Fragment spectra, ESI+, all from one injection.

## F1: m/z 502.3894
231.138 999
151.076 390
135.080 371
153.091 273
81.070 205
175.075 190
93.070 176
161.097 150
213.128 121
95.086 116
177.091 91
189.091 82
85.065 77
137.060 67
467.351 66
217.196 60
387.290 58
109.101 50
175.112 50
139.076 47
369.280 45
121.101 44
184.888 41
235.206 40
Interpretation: Composition C31H52NO4+; not identified further. Elutes at 9.2 min.
Peaks:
- 81.070 C6H9+
- 85.065 C5H9O+
- 93.070 C7H9+
- 95.086 C7H11+
- 109.101 C8H13+
- 121.101 C9H13+
- 135.080 C9H11O+
- 137.060 C8H9O2+
- 139.076 C8H11O2+
- 151.076 C9H11O2+
- 153.091 C9H13O2+
- 161.097 C11H13O+
- 175.075 C11H11O2+
- 175.112 C12H15O+
- 177.091 C11H13O2+
- 189.091 C12H13O2+
- 213.128 C15H17O+
- 217.196 C16H25+
- 231.138 C15H19O2+
- 235.206 C16H27O+
- 369.280 C25H37O2+
- 387.290 C25H39O3+
- 467.351 C31H47O3+ (loss of H2O + NH3)

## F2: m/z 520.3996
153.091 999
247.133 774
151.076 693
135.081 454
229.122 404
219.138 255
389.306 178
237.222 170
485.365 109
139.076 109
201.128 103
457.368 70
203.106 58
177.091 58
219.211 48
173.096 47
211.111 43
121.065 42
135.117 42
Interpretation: Ion formula probably C31H54NO5+. Elutes at 9.2 min.
Peaks:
- 121.065 C8H9O+
- 135.081 C9H11O+
- 135.117 C10H15+
- 139.076 C8H11O2+
- 151.076 C9H11O2+
- 153.091 C9H13O2+
- 173.096 C12H13O+
- 177.091 C11H13O2+
- 201.128 C14H17O+
- 203.106 C13H15O2+
- 211.111 C15H15O+
- 219.138 C14H19O2+
- 219.211 C16H27+
- 229.122 C15H17O2+
- 237.222 C16H29O+
- 247.133 C15H19O3+
- 389.306 C25H41O3+
- 457.368 C30H49O3+ (loss of CH5NO2)
- 485.365 C31H49O4+ (loss of H2O + NH3)

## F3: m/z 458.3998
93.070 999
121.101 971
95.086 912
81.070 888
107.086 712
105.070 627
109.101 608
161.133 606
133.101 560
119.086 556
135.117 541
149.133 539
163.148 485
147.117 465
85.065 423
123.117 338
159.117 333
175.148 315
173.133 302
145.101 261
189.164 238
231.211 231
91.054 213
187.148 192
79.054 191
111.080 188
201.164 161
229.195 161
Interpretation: Likely formula C30H48O2 ([M+NH4]+, ion C30H52NO2+). Elutes at 9.2 min.
Peaks:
- 79.054 C6H7+
- 81.070 C6H9+
- 85.065 C5H9O+
- 91.054 C7H7+
- 93.070 C7H9+
- 95.086 C7H11+
- 105.070 C8H9+
- 107.086 C8H11+
- 109.101 C8H13+
- 111.080 C7H11O+
- 119.086 C9H11+
- 121.101 C9H13+
- 123.117 C9H15+
- 133.101 C10H13+
- 135.117 C10H15+
- 145.101 C11H13+
- 147.117 C11H15+
- 149.133 C11H17+
- 159.117 C12H15+
- 161.133 C12H17+
- 163.148 C12H19+
- 173.133 C13H17+
- 175.148 C13H19+
- 187.148 C14H19+
- 189.164 C14H21+
- 201.164 C15H21+
- 229.195 C17H25+
- 231.211 C17H27+

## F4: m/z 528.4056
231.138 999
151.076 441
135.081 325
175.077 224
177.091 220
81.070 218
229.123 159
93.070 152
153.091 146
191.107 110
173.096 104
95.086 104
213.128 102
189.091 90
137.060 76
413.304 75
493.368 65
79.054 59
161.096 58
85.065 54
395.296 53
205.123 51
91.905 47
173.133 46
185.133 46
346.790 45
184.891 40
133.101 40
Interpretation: Composition C33H54NO4+; not identified further. Elutes at 9.3 min.
Peaks:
- 79.054 C6H7+
- 81.070 C6H9+
- 85.065 C5H9O+
- 93.070 C7H9+
- 95.086 C7H11+
- 133.101 C10H13+
- 135.081 C9H11O+
- 137.060 C8H9O2+
- 151.076 C9H11O2+
- 153.091 C9H13O2+
- 161.096 C11H13O+
- 173.096 C12H13O+
- 173.133 C13H17+
- 177.091 C11H13O2+
- 185.133 C14H17+
- 189.091 C12H13O2+
- 191.107 C12H15O2+
- 205.123 C13H17O2+
- 213.128 C15H17O+
- 229.123 C15H17O2+
- 231.138 C15H19O2+
- 395.296 C27H39O2+
- 413.304 C27H41O3+
- 493.368 C33H49O3+ (loss of H2O + NH3)

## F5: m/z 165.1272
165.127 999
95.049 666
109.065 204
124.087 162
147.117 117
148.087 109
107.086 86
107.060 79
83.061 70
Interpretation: Composition C11H17O+; not identified further. Elutes at 9.4 min.
Peaks:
- 95.049 C6H7O+ (loss of C5H10)
- 107.086 C8H11+ (loss of C3H6O)
- 109.065 C7H9O+ (loss of C4H8)
- 147.117 C11H15+ (loss of H2O)
- 165.127 C11H17O+ precursor

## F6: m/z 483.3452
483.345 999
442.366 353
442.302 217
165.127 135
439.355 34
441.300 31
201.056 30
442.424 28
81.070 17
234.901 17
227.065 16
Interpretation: No confident match or formula. Elutes at 9.4 min.

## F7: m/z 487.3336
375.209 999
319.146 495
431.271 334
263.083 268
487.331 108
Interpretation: Likely formula C30H47O3P ([M+H]+, ion C30H48O3P+). Elutes at 9.4 min.
Candidates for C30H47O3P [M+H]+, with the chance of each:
- CCP(=O)(Oc1ccc(C(C)(C)C)cc1C(C)(C)C)Oc1ccc(C(C)(C)C)cc1C(C)(C)C (in silico) (0.08)
- bis(2,4-ditert-butyl-6-methylphenyl) hydrogen phosphite, Cc1cc(C(C)(C)C)cc(C(C)(C)C)c1OP(O)Oc1c(C)cc(C(C)(C)C)cc1C(C)(C)C (0.06)
- bis(2,4-ditert-butylphenyl) ethyl phosphite, CCOP(Oc1ccc(C(C)(C)C)cc1C(C)(C)C)Oc1ccc(C(C)(C)C)cc1C(C)(C)C (0.04)
- bis(2,6-ditert-butyl-4-methylphenyl) hydrogen phosphite, Cc1cc(C(C)(C)C)c(OP(O)Oc2c(C(C)(C)C)cc(C)cc2C(C)(C)C)c(C(C)(C)C)c1 (0.04)
- not listed (0.78)
Peaks:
- 263.083 C14H16O3P+
- 319.146 C18H24O3P+
- 375.209 C22H32O3P+
- 431.271 C26H40O3P+ (loss of C4H8)
- 487.331 C30H48O3P+ precursor

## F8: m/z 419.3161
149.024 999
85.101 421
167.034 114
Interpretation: Composition C26H43O4+; not identified further. Elutes at 9.5 min.
Peaks:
- 85.101 C6H13+
- 149.024 C8H5O3+
- 167.034 C8H7O4+

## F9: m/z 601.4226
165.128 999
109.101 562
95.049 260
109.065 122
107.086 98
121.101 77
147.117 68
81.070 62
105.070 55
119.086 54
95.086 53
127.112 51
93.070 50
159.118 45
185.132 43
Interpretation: Composition C40H57O4+; not identified further. Elutes at 9.6 min.
Peaks:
- 81.070 C6H9+
- 93.070 C7H9+
- 95.049 C6H7O+
- 95.086 C7H11+
- 105.070 C8H9+
- 107.086 C8H11+
- 109.065 C7H9O+
- 109.101 C8H13+
- 119.086 C9H11+
- 121.101 C9H13+
- 127.112 C8H15O+
- 147.117 C11H15+
- 159.118 C12H15+
- 165.128 C11H17O+
- 185.132 C14H17+

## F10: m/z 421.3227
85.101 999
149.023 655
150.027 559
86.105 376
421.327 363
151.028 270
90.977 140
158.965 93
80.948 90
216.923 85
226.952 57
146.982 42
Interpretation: No confident match or formula. Elutes at 9.6 min.

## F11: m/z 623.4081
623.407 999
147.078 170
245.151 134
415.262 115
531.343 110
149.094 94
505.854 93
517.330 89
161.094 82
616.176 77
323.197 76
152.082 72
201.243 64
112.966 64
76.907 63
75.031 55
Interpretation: No confident match or formula. Elutes at 9.6 min.

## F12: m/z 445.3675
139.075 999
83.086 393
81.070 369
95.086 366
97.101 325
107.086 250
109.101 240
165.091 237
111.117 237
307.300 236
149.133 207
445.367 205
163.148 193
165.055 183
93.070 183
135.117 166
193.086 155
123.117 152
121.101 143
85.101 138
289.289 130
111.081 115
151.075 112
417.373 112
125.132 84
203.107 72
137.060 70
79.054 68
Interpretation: Composition C29H49O3+; not identified further. Elutes at 9.8 min.
Peaks:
- 79.054 C6H7+
- 81.070 C6H9+
- 83.086 C6H11+
- 85.101 C6H13+
- 93.070 C7H9+
- 95.086 C7H11+
- 97.101 C7H13+
- 107.086 C8H11+
- 109.101 C8H13+
- 111.081 C7H11O+
- 111.117 C8H15+
- 121.101 C9H13+
- 123.117 C9H15+
- 125.132 C9H17+
- 135.117 C10H15+
- 137.060 C8H9O2+
- 139.075 C8H11O2+
- 149.133 C11H17+
- 151.075 C9H11O2+
- 163.148 C12H19+
- 165.055 C9H9O3+
- 165.091 C10H13O2+
- 193.086 C11H13O3+
- 203.107 C13H15O2+
- 289.289 C21H37+
- 307.300 C21H39O+
- 417.373 C28H49O2+ (loss of CO)
- 445.367 C29H49O3+ precursor

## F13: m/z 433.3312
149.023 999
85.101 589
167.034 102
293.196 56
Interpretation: Likely formula C27H44O4 ([M+H]+, ion C27H45O4+). Elutes at 9.8 min.
Peaks:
- 85.101 C6H13+
- 149.023 C8H5O3+
- 167.034 C8H7O4+

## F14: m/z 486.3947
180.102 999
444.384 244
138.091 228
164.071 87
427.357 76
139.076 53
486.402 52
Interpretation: Composition C31H52NO3+; not identified further. Elutes at 9.8 min.
Peaks:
- 138.091 C8H12NO+
- 139.076 C8H11O2+
- 164.071 C9H10NO2+
- 180.102 C10H14NO2+
- 427.357 C29H47O2+ (loss of C2H5NO)
- 444.384 C29H50NO2+ (loss of C2H2O)

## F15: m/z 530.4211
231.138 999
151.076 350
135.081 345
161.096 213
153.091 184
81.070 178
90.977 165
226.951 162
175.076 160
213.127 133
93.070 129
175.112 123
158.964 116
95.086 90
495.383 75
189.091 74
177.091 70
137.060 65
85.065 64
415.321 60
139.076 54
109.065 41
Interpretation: Likely formula C33H52O4 ([M+NH4]+, ion C33H56NO4+). Elutes at 9.9 min.
Peaks:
- 81.070 C6H9+
- 85.065 C5H9O+
- 93.070 C7H9+
- 95.086 C7H11+
- 109.065 C7H9O+
- 135.081 C9H11O+
- 137.060 C8H9O2+
- 139.076 C8H11O2+
- 151.076 C9H11O2+
- 153.091 C9H13O2+
- 161.096 C11H13O+
- 175.076 C11H11O2+
- 175.112 C12H15O+
- 177.091 C11H13O2+
- 189.091 C12H13O2+
- 213.127 C15H17O+
- 231.138 C15H19O2+
- 415.321 C27H43O3+
- 495.383 C33H51O3+ (loss of H2O + NH3)

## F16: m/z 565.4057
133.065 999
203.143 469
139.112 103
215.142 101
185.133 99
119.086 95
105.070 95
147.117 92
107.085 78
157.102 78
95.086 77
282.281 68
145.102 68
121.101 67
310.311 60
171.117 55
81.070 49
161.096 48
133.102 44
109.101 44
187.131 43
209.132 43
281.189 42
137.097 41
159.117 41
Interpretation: Level 3: C40H52O2 | [M+H]+ | Canthaxanthin (Euglenanone) or isomer | CC(C=CC=C(C)C=CC1=C(C)C(=O)CCC1(C)C)=CC=CC=C(C)C=CC=C(C)C=CC1=C(C)C(=O)CCC1(C)C. Elutes at 9.9 min.
Peaks:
- 81.070 C6H9+
- 95.086 C7H11+
- 105.070 C8H9+
- 107.085 C8H11+
- 109.101 C8H13+
- 119.086 C9H11+
- 121.101 C9H13+
- 133.065 C9H9O+
- 133.102 C10H13+
- 137.097 C9H13O+
- 139.112 C9H15O+
- 145.102 C11H13+
- 147.117 C11H15+
- 157.102 C12H13+
- 159.117 C12H15+
- 161.096 C11H13O+
- 171.117 C13H15+
- 185.133 C14H17+
- 203.143 C14H19O+
- 209.132 C16H17+

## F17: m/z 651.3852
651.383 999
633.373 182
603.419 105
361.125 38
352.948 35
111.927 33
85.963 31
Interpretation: Not annotated. Elutes at 10.1 min.

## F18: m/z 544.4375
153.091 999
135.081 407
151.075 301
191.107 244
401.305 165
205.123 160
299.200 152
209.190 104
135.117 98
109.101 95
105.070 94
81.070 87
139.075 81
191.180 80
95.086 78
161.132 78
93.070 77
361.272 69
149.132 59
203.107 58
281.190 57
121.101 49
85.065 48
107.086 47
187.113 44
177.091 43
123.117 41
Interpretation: Ion formula probably C34H58NO4+. Elutes at 10.1 min.
Peaks:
- 81.070 C6H9+
- 85.065 C5H9O+
- 93.070 C7H9+
- 95.086 C7H11+
- 105.070 C8H9+
- 107.086 C8H11+
- 109.101 C8H13+
- 121.101 C9H13+
- 123.117 C9H15+
- 135.081 C9H11O+
- 135.117 C10H15+
- 139.075 C8H11O2+
- 149.132 C11H17+
- 151.075 C9H11O2+
- 153.091 C9H13O2+
- 161.132 C12H17+
- 177.091 C11H13O2+
- 187.113 C13H15O+
- 191.107 C12H15O2+
- 191.180 C14H23+
- 203.107 C13H15O2+
- 205.123 C13H17O2+
- 209.190 C14H25O+
- 281.190 C20H25O+
- 299.200 C20H27O2+
- 361.272 C23H37O3+
- 401.305 C26H41O3+

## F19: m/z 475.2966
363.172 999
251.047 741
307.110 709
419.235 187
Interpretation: Likely formula C28H43O4P ([M+H]+, ion C28H44O4P+). Elutes at 10.1 min.
Candidates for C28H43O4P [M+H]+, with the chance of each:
- bis(2,4-ditert-butylphenyl) hydrogen phosphate, CC(C)(C)c1ccc(OP(=O)(O)Oc2ccc(C(C)(C)C)cc2C(C)(C)C)c(C(C)(C)C)c1 (0.39)
- not listed (0.61)
Peaks:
- 251.047 C12H12O4P+
- 307.110 C16H20O4P+
- 363.172 C20H28O4P+
- 419.235 C24H36O4P+ (loss of C4H8)

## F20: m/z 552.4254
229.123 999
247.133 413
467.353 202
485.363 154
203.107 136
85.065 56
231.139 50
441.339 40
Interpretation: Likely formula C32H54O6 ([M+NH4]+, ion C32H58NO6+). Elutes at 10.3 min.
Peaks:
- 85.065 C5H9O+
- 203.107 C13H15O2+
- 229.123 C15H17O2+
- 231.139 C15H19O2+
- 247.133 C15H19O3+
- 467.353 C31H47O3+ (loss of CH11NO3)
- 485.363 C31H49O4+ (loss of CH9NO2)

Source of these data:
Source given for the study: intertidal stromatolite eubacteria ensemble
MS platform: Q Exactive
Study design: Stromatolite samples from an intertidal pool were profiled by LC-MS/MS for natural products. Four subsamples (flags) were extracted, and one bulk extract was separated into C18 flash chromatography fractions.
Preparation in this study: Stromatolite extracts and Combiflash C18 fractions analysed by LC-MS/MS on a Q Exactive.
Run details: setting: intertidal pool
Title: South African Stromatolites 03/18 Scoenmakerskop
